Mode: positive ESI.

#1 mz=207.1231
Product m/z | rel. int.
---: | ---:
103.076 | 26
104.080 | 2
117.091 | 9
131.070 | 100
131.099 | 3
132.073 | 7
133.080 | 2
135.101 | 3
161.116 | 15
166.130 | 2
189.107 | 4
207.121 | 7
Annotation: Peaks explained: 161.116 C8H17O3+, 131.070 C6H11O3+, 117.091 C6H13O2+, 103.076 C5H11O2+. Ion formula C9H19O5+; adduct and structure open. Elutes at 2.3 min.

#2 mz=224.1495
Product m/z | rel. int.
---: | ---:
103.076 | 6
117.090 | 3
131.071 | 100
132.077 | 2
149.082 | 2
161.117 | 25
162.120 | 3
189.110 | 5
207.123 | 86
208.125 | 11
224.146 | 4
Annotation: Fragment formulas: 207.123 C9H19O5+, 161.117 C8H17O3+, 131.071 C6H11O3+, 103.076 C5H11O2+. C9H22NO5+; most likely C9H18O5 as [M+NH4]+. No structure assigned. Elutes at 2.3 min.

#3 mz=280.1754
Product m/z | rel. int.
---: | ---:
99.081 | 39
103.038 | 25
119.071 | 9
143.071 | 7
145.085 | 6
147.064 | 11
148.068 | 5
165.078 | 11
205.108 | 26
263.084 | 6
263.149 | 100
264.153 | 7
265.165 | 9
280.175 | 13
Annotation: Peaks explained: 263.149 C12H23O6+, 147.064 C6H11O4+, 143.071 C7H11O3+, 119.071 C5H11O3+, 103.038 C4H7O3+, 99.081 C6H11O+. Ion formula C12H26NO6+; adduct and structure open. Elutes at 3.2 min.

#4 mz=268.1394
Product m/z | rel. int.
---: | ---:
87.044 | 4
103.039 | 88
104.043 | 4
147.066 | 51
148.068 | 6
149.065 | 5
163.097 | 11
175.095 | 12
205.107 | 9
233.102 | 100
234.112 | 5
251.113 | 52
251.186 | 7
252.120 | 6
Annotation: Main product ions: 251.113 C10H19O7+, 233.102 C10H17O6+, 175.095 C8H15O4+, 163.097 C7H15O4+, 147.066 C6H11O4+, 103.039 C4H7O3+. C10H22NO7+; most likely C10H18O7 as [M+NH4]+. No structure assigned. Likely class: Carboxylic acids and derivatives. Elutes at 2.1 min.

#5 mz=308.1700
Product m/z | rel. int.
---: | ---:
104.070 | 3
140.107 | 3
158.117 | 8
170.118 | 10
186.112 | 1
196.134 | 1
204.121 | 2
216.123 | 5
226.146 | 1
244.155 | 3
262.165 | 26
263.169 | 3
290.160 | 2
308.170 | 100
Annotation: Main product ions: 262.165 C12H24NO5+, 216.123 C10H18NO4+, 170.118 C9H16NO2+, 158.117 C8H16NO2+. C13H26NO7+; most likely C13H25NO7 as [M+H]+. No structure assigned. Likely class: Carboxylic acids and derivatives. Elutes at 0.8 min.
Chance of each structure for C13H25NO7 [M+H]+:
- O=C(O)CCCCCCC(NCC(O)C(O)CO)C(=O)O (in silico), p=0.22
- not listed, p=0.78

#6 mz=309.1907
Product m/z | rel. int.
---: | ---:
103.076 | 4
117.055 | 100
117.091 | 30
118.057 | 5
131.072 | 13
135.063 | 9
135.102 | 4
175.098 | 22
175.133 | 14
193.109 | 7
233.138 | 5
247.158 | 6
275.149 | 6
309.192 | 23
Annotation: Main product ions: 275.149 C13H23O6+, 233.138 C11H21O5+, 175.133 C9H19O3+, 175.098 C8H15O4+, 117.091 C6H13O2+, 117.055 C5H9O3+. C14H29O7+; most likely C14H28O7 as [M+H]+. No structure assigned. Elutes at 3.1 min.

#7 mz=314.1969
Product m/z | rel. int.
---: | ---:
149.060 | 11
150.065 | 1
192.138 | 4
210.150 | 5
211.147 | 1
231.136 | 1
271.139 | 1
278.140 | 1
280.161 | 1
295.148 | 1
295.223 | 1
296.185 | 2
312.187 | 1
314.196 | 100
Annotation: Assigned ions: 210.150 C12H20NO2+, 149.060 C9H9O2+. Ion C16H28NO5+; neutral C16H27NO5, RDBE 4; structure open. Elutes at 3.3 min.

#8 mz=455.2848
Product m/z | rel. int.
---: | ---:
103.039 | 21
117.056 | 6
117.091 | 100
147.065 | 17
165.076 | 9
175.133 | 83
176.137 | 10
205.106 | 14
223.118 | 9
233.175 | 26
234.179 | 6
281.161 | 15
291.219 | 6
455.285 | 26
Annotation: Fragment formulas: 281.161 C12H25O7+, 233.175 C12H25O4+, 175.133 C9H19O3+, 147.065 C6H11O4+, 117.091 C6H13O2+, 103.039 C4H7O3+. C21H43O10+; most likely C21H42O10 as [M+H]+. No structure assigned. Elutes at 3.8 min.

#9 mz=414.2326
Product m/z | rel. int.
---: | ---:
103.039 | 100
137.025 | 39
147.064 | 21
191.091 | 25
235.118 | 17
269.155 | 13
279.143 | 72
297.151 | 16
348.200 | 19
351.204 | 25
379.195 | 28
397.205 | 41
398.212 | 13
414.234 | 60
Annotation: Peaks explained: 397.205 C17H33O10+, 279.143 C12H23O7+, 103.039 C4H7O3+. Ion formula C17H36NO10+; adduct and structure open. Likely class: Carboxylic acids and derivatives. Elutes at 3.1 min.

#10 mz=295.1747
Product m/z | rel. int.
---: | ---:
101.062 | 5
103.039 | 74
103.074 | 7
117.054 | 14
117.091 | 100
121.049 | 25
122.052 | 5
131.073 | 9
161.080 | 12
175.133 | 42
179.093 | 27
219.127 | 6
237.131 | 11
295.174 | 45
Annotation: Assigned ions: 175.133 C9H19O3+, 161.080 C7H13O4+, 121.049 C4H9O4+, 117.091 C6H13O2+, 117.054 C5H9O3+, 103.039 C4H7O3+. C13H27O7+; most likely C13H26O7 as [M+H]+. No structure assigned. Elutes at 2.9 min.

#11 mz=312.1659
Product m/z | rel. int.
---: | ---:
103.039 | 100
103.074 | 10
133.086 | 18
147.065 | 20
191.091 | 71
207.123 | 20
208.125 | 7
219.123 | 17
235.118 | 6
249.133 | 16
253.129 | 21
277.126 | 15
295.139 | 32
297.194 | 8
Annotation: Peaks explained: 191.091 C8H15O5+, 103.039 C4H7O3+. C12H26NO8+; most likely C12H22O8 as [M+NH4]+. No structure assigned. Likely class: Carboxylic acids and derivatives. Elutes at 2.4 min.
Chance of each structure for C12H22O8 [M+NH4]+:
- O=CCOCCOCCOCCOCCOCC(=O)O, p=0.30
- CC(=O)OCCOCCOCCOCCOCC(=O)O, p=0.07
- not listed, p=0.63

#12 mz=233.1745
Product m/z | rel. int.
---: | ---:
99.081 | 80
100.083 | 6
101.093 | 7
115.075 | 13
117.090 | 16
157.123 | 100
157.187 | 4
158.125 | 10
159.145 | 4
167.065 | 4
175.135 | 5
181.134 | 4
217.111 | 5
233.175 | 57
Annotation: Ion formula C12H25O4+; adduct and structure open. Another ion of the same compound would help confirm this. Elutes at 3.7 min.

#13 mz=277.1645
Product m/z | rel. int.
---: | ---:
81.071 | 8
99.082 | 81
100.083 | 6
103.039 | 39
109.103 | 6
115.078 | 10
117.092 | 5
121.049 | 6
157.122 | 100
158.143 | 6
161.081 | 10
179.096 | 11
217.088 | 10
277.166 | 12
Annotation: Ion formula C13H25O6+; adduct and structure open. Another ion of the same compound would help confirm this. Elutes at 3.6 min.

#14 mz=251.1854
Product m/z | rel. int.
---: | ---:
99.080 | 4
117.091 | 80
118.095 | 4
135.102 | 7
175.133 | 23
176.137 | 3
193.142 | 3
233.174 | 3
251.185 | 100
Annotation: Peaks explained: 193.142 C9H21O4+, 175.133 C9H19O3+, 135.102 C6H15O3+, 117.091 C6H13O2+, 99.080 C6H11O+. C12H27O5+; most likely C12H26O5 as [M+H]+. No structure assigned. Likely class: Organooxygen compounds. Elutes at 2.9 min.
Chance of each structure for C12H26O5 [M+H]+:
- CC(O)COCC(C)OC(C)COCC(C)O, p=0.29
- Tetrapropylene glycol, CC(O)COC(C)COC(C)COC(C)CO, p=0.18
- CC(O)COC(C)COCC(C)OCC(C)O, p=0.17
- 1-[2-[2-(2-hydroxypropoxy)propoxy]propoxy]propan-2-ol, CC(O)COCC(C)OCC(C)OCC(C)O, p=0.09
- 3-[3-[3-(3-hydroxypropoxy)propoxy]propoxy]propan-1-ol, OCCCOCCCOCCCOCCCO, p=0.09
- not listed, p=0.18

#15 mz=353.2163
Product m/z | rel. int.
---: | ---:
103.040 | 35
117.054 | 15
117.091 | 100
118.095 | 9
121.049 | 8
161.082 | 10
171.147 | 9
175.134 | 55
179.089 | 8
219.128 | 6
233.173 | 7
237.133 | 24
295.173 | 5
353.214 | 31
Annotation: Main product ions: 175.134 C9H19O3+, 117.091 C6H13O2+, 103.040 C4H7O3+. C16H33O8+; most likely C16H32O8 as [M+H]+. No structure assigned. Elutes at 3.3 min.

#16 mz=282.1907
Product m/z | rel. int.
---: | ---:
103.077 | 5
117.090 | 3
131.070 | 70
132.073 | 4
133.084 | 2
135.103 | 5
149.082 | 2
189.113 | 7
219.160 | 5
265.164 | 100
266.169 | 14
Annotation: Fragment formulas: 265.164 C12H25O6+, 131.070 C6H11O3+. C12H28NO6+; most likely C12H24O6 as [M+NH4]+. No structure assigned. Elutes at 3.0 min.
Chance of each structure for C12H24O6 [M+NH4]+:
- CC(O)COC(C)COC(C)COC(C)C(=O)O (in silico), p=0.14
- not listed, p=0.86

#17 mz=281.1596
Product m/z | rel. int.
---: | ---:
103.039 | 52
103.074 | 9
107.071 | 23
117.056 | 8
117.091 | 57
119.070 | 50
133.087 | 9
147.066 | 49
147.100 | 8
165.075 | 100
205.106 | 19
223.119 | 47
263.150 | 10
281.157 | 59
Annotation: Fragment formulas: 165.075 C6H13O5+, 119.070 C5H11O3+, 117.091 C6H13O2+, 103.039 C4H7O3+. C12H25O7+; most likely C12H24O7 as [M+H]+. No structure assigned. Likely class: Carboxylic acids and derivatives. Elutes at 2.5 min.

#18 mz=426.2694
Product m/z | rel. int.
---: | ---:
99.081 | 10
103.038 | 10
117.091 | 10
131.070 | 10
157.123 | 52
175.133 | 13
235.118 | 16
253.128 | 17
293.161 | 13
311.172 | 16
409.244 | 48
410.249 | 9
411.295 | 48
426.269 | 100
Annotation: Peaks explained: 409.244 C19H37O9+, 157.123 C9H17O2+. C19H40NO9+; most likely C19H36O9 as [M+NH4]+. No structure assigned. Elutes at 3.9 min.
Chance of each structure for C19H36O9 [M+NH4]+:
- C=CCOCC(C)OCC(C)OCCOCCOCCOCCOCC(=O)O (in silico), p=0.21
- not listed, p=0.79

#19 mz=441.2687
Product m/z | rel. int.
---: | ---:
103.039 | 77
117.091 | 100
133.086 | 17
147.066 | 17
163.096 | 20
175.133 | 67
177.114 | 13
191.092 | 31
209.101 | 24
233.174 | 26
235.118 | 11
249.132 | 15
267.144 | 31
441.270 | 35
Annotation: Main product ions: 267.144 C11H23O7+, 175.133 C9H19O3+, 117.091 C6H13O2+, 103.039 C4H7O3+. C20H41O10+; most likely C20H40O10 as [M+H]+. No structure assigned. Elutes at 3.5 min.

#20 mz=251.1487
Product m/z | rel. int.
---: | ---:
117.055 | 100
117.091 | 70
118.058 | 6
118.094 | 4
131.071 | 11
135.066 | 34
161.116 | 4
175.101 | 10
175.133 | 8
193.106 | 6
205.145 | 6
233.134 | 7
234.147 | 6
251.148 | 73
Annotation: Fragment formulas: 135.066 C5H11O4+, 117.091 C6H13O2+, 117.055 C5H9O3+. C11H23O6+; most likely C11H22O6 as [M+H]+. No structure assigned. Elutes at 2.6 min.

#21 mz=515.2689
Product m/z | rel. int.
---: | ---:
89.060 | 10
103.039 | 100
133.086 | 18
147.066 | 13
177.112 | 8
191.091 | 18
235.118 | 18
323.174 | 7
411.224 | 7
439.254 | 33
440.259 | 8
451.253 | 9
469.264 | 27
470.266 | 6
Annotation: Main product ions: 469.264 C21H41O11+, 439.254 C20H39O10+, 103.039 C4H7O3+. C22H43O13+; most likely C22H42O13 as [M+H]+. No structure assigned. Likely class: Carboxylic acids and derivatives. Elutes at 3.1 min.

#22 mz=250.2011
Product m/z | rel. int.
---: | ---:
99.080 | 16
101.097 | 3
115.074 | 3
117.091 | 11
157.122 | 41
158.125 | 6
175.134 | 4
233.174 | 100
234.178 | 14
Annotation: Fragment formulas: 233.174 C12H25O4+, 157.122 C9H17O2+, 117.091 C6H13O2+, 99.080 C6H11O+. C12H28NO4+; most likely C12H24O4 as [M+NH4]+. No structure assigned. Elutes at 3.7 min.

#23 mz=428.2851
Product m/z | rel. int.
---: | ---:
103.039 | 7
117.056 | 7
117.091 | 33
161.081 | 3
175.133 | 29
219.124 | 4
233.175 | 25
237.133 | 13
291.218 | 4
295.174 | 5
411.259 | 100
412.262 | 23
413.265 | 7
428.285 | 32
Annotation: Fragment formulas: 411.259 C19H39O9+, 175.133 C9H19O3+, 117.091 C6H13O2+. C19H42NO9+; most likely C19H38O9 as [M+NH4]+. No structure assigned. Elutes at 3.7 min.

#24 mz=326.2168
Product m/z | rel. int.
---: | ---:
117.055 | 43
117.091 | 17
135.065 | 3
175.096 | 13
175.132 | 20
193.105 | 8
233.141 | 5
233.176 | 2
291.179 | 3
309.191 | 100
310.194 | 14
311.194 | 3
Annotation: Main product ions: 309.191 C14H29O7+, 175.132 C9H19O3+, 175.096 C8H15O4+, 117.091 C6H13O2+, 117.055 C5H9O3+. C14H32NO7+; most likely C14H28O7 as [M+NH4]+. No structure assigned. Elutes at 3.2 min.

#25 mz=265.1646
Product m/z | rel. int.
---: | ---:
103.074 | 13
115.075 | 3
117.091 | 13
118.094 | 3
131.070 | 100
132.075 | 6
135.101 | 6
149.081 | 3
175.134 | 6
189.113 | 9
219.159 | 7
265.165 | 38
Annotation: Peaks explained: 219.159 C11H23O4+, 189.113 C9H17O4+, 135.101 C6H15O3+, 131.070 C6H11O3+, 117.091 C6H13O2+, 103.074 C5H11O2+. Ion formula C12H25O6+; adduct and structure open. Elutes at 2.9 min.

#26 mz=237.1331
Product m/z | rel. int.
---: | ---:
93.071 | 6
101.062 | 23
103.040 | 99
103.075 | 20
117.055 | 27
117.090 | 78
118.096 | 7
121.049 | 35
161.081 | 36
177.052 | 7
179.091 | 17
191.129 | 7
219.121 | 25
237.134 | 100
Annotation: Main product ions: 161.081 C7H13O4+, 121.049 C4H9O4+, 117.090 C6H13O2+, 103.040 C4H7O3+. Ion formula C10H21O6+; adduct and structure open. Elutes at 2.3 min.

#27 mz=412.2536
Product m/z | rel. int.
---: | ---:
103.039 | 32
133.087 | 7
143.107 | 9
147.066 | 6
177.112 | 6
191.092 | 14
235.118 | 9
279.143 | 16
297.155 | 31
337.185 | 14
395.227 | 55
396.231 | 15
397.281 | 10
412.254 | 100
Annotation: Main product ions: 395.227 C18H35O9+, 297.155 C12H25O8+, 103.039 C4H7O3+. C18H38NO9+; most likely C18H34O9 as [M+NH4]+. No structure assigned. Elutes at 3.6 min.

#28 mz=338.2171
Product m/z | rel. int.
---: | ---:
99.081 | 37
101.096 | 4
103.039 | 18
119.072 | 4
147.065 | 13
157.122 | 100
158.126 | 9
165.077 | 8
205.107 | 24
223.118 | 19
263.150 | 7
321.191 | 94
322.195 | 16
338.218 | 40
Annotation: Peaks explained: 321.191 C15H29O7+, 223.118 C9H19O6+, 205.107 C9H17O5+, 157.122 C9H17O2+, 103.039 C4H7O3+, 99.081 C6H11O+. C15H32NO7+; most likely C15H28O7 as [M+NH4]+. No structure assigned. Elutes at 3.7 min.

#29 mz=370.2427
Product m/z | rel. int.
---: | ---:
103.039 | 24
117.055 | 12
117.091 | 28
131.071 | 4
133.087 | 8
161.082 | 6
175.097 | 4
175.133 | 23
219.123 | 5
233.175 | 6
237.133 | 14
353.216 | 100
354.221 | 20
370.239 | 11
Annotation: Fragments: 353.216 C16H33O8+, 175.133 C9H19O3+, 117.091 C6H13O2+, 103.039 C4H7O3+. C16H36NO8+; most likely C16H32O8 as [M+NH4]+. No structure assigned. Elutes at 3.3 min.

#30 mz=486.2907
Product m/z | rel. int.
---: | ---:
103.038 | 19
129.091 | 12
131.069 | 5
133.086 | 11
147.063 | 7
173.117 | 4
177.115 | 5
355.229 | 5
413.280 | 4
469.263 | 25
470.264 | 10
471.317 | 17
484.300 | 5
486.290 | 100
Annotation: Assigned ions: 469.263 C21H41O11+, 103.038 C4H7O3+. Ion formula C21H44NO11+; adduct and structure open. Likely class: Carboxylic acids and derivatives. Elutes at 3.5 min.

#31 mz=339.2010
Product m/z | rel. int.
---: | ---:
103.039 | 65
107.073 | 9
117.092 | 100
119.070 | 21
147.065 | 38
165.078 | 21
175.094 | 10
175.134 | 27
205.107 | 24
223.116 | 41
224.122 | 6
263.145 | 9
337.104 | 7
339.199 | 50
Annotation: Main product ions: 223.116 C9H19O6+, 117.092 C6H13O2+, 103.039 C4H7O3+. C15H31O8+; most likely C15H30O8 as [M+H]+. No structure assigned. Elutes at 3.0 min.

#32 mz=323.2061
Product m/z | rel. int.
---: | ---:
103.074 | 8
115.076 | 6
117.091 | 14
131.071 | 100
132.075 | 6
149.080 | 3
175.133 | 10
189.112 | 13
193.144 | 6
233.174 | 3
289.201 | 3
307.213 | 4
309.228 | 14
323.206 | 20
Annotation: Fragment formulas: 189.112 C9H17O4+, 175.133 C9H19O3+, 131.071 C6H11O3+, 117.091 C6H13O2+, 115.076 C6H11O2+, 103.074 C5H11O2+. C15H31O7+; most likely C15H30O7 as [M+H]+. No structure assigned. Elutes at 3.4 min.
Chance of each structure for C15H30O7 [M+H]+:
- CC(O)COC(C)COC(C)COC(C)COC(C)C(=O)O (in silico), p=0.15
- CC(O)COC(C)COC(C)COC(C)COCCC(=O)O, p=0.03
- not listed, p=0.82

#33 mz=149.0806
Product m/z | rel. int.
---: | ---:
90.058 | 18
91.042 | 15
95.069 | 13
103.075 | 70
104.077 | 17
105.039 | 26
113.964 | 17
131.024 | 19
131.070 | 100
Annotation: Peaks explained: 131.070 C6H11O3+, 103.075 C5H11O2+. C6H13O4+; most likely C6H12O4 as [M+H]+. No structure assigned. Elutes at 0.9 min.
Chance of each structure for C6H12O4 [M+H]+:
- Glycerol 1-propanoate, CCC(=O)OCC(O)CO, p=0.16
- not listed, p=0.84

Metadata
Instrument: maXis
This injection: run type: blank
Title: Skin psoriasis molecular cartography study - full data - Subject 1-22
Tags: Skin, Psoriasis
